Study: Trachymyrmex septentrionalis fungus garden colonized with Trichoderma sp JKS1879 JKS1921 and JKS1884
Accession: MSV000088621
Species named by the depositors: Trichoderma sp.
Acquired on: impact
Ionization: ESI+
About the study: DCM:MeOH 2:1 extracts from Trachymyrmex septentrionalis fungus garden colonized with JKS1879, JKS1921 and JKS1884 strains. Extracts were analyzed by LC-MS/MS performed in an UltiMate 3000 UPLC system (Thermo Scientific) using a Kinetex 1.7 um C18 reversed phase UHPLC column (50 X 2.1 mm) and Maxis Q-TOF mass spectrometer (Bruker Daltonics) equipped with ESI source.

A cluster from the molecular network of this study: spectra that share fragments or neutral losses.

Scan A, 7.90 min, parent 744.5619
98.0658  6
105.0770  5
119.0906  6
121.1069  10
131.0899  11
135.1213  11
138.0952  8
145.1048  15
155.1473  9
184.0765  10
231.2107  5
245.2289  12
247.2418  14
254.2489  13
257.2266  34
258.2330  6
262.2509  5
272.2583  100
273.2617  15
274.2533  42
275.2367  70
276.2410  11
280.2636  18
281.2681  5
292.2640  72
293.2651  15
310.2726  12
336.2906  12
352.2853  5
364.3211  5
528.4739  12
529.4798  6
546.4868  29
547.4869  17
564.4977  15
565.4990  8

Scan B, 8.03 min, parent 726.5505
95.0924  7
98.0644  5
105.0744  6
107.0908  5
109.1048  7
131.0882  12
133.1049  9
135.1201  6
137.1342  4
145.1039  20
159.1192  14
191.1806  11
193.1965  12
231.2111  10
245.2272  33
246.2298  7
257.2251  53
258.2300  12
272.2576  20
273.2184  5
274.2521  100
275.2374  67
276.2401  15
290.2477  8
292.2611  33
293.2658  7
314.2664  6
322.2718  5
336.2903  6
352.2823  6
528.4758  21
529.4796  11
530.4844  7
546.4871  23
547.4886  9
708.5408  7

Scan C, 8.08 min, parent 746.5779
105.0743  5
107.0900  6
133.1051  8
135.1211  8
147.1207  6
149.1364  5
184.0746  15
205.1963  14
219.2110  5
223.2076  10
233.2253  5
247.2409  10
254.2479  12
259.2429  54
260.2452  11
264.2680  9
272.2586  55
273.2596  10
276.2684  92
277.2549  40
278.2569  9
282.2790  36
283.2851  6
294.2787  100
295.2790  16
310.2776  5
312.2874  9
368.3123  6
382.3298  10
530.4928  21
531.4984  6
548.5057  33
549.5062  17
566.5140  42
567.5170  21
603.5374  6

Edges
A to C: +2.0161, +H2
B to A: +18.0114, +H2O

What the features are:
C: C41H80NO10+; most likely C41H79NO10 as [M+H]+. No structure assigned. Likely class: Sphingolipids.
A: Assigned ions: 292.2640 C19H34NO+, 272.2583 C16H34NO2+. Lipid HexCer 35:2;O4 (C41H77NO10, [M+H]+); chains and positions are not fixed. Estimated probability 0.91.
B: Composition C41H76NO9+; not identified further.
